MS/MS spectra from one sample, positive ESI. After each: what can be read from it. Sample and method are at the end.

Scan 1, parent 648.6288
- 79.054|24
- 81.070|66 = C6H9+
- 82.065|145 = C5H8N+
- 83.085|23
- 93.069|30
- 95.083|34
- 96.081|31
- 97.101|21
- 107.085|24
- 184.073|52
- 250.249|25
- 252.269|74 = C17H34N+
- 262.254|148 = C18H32N+
- 263.259|22
- 264.269|1000 = C18H34N+
- 265.272|191
- 280.266|26
- 282.280|113 = C18H36NO+
- 283.283|23
- 630.622|65 = C42H80NO2+
Result: Fragments are those of a ceramide. Mass fits Cer 18:1;O2/24:1, C42H81NO3, as [M+H]+. Eluted at 7.4 min.

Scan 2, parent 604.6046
- 80.057|26
- 81.070|115 = C6H9+
- 82.065|163 = C5H8N+
- 83.070|40
- 83.086|34
- 85.027|22
- 86.093|84
- 91.053|91 = C7H7+
- 93.068|40
- 95.085|45 = C7H11+
- 97.101|28
- 109.093|25
- 110.102|33
- 121.062|22
- 124.997|54
- 137.131|24
- 146.066|25
- 184.074|277
- 184.199|33
- 186.086|26
- 236.244|23
- 238.251|36
- 250.256|23
- 252.269|141 = C17H34N+
- 253.273|43
- 254.275|40
- 264.270|1000 = C18H34N+
- 265.272|148
- 282.277|125 = C18H36NO+
- 309.324|23
- 310.287|23
- 324.119|22
- 419.274|42
- 506.270|22
- 600.449|24
- 604.607|100 = C40H78NO2+ precursor
Result: [M+H-H2O]+ of Cer 18:1;O2/22:0, C40H79NO3 (rule-based lipid annotation). Eluted at 7.4 min.

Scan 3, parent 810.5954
- 81.071|25
- 86.096|279 = C5H12N+
- 87.043|23
- 91.052|23
- 95.085|27
- 121.099|28
- 125.000|200
- 146.981|95
- 184.073|1000
- 185.075|51
- 627.532|53 = C41H71O4+
- 751.525|21
Result: C46H85NO8P+; most likely C46H84NO8P as [M+H]+. No structure assigned. Class: Glycerophospholipids. (p = 0.92). Eluted at 7.5 min.

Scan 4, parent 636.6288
- 81.070|34
- 82.065|173 = C5H8N+
- 83.085|21
- 86.095|23
- 93.070|94 = C7H9+
- 95.085|33
- 96.083|53
- 97.102|27
- 124.998|34
- 184.072|49
- 250.253|108 = C17H32N+
- 252.270|114 = C17H34N+
- 264.269|1000 = C18H34N+
- 265.274|168
- 266.279|22
- 282.278|179 = C18H36NO+
- 354.373|25
- 618.624|54
Result: [M+H]+ of Cer 18:1;O2/23:0, C41H81NO3 (rule-based lipid annotation). Eluted at 7.6 min.

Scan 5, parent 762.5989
- 86.096|221 = C5H12N+
- 124.999|185
- 184.074|1000
- 185.077|48
- 186.079|22
Result: phosphatidylcholine; PC 34:0; C42H84NO8P; [M+H]+. Eluted at 7.7 min.

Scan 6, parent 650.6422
- 81.058|24
- 82.065|167 = C5H8N+
- 86.097|87
- 96.079|35
- 107.088|26
- 125.003|37
- 135.115|30
- 184.075|75
- 252.266|56 = C17H34N+
- 253.270|21
- 264.269|1000 = C18H34N+
- 265.270|180
- 266.275|32
- 282.279|171 = C18H36NO+
- 632.638|34
- 633.629|36
- 647.439|27
Result: Level 3: Cer 18:1;O2/24:0 | C42H83NO3 | [M+H]+. Eluted at 7.9 min.

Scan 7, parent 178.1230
- 91.055|1000 = C7H7+
- 111.067|89
- 119.048|276 = C8H7O+
- 123.099|211
- 124.078|118
- 135.100|236
- 136.112|114 = C9H14N+
- 137.092|171
- 138.078|53
- 145.016|199
- 151.060|199
- 160.084|154
- 171.949|89
Result: C11H16NO+; most likely C11H15NO as [M+H]+. No structure assigned. (p = 0.90). Eluted at 8.0 min.

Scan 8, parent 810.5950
- 79.054|28
- 81.069|22
- 86.096|328 = C5H12N+
- 87.098|45
- 91.056|28
- 93.072|24
- 95.085|24
- 98.982|28
- 104.107|45 = C5H14NO+
- 109.103|22
- 125.000|129
- 133.106|22
- 146.981|125
- 184.073|1000
- 185.077|73
- 467.251|29
- 605.544|44
- 606.559|23
- 627.528|67
- 751.524|45 = C43H76O8P+
- 810.604|96 = C46H85NO8P+ precursor
Result: C46H85NO8P+; most likely C46H84NO8P as [M+H]+. No structure assigned. Class: Glycerophospholipids. (p = 0.91). Eluted at 8.6 min.

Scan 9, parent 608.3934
- 86.096|312 = C5H12N+
- 87.101|25
- 98.983|27
- 125.000|302
- 143.010|24
- 184.073|1000
- 185.077|79
- 264.265|20
- 608.393|73 = C30H59NO9P+ precursor
Result: C30H59NO9P+; most likely C30H58NO9P as [M+H]+. No structure assigned. (p = 0.95). Eluted at 8.7 min.

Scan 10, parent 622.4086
- 81.069|24
- 86.096|346 = C5H12N+
- 98.984|35
- 104.104|25
- 109.101|21
- 124.999|279
- 143.010|41 = C2H8O5P+
- 184.074|1000
- 185.075|55
- 620.395|23
- 622.412|42 = C31H61NO9P+ precursor
Result: C31H61NO9P+; most likely C31H61NO9P as [M]+. No structure assigned. Class: Glycerophospholipids. (p = 0.95). Eluted at 8.8 min.

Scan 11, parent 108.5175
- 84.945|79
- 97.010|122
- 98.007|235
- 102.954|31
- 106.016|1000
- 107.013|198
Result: No confident match or formula. Eluted at 8.8 min.

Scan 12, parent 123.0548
- 78.034|68 = C5H4N+
- 80.049|1000 = C5H6N+
- 83.061|36
- 89.935|66
- 90.946|79
- 96.044|288 = C5H6NO+
- 97.971|153
- 101.946|60
- 106.026|77
- 108.944|71
- 108.960|82
- 116.946|96
- 116.972|126
- 117.961|60
- 119.954|79
- 123.054|964 = C6H7N2O+ precursor
Result: C6H7N2O+; most likely C6H6N2O as [M+H]+. No structure assigned. (p = 0.93). Eluted at 8.9 min.
Possible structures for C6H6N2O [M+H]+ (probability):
  Nicotinamide, NC(=O)c1cccnc1: 0.32
  4H-pyridine-4-carboxamide, NC(=O)C1C=C=NC=C1: 0.10
  other: 0.58

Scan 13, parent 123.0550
- 78.034|116 = C5H4N+
- 80.049|1000 = C5H6N+
- 90.948|34
- 96.044|158 = C5H6NO+
- 99.947|97
- 106.028|74 = C6H4NO+
- 117.958|66
- 123.055|862 = C6H7N2O+ precursor
Result: Nicotinamide, NC(=O)c1cccnc1; C6H6N2O, [M+H]+. No standard was run. Class: Pyridines and derivatives. (p = 0.96). Eluted at 9.5 min.
Possible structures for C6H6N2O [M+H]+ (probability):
  Nicotinamide, NC(=O)c1cccnc1: 0.96
  other: 0.04

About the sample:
Organism: Mus musculus
Mass spectrometer: maXis
Sample: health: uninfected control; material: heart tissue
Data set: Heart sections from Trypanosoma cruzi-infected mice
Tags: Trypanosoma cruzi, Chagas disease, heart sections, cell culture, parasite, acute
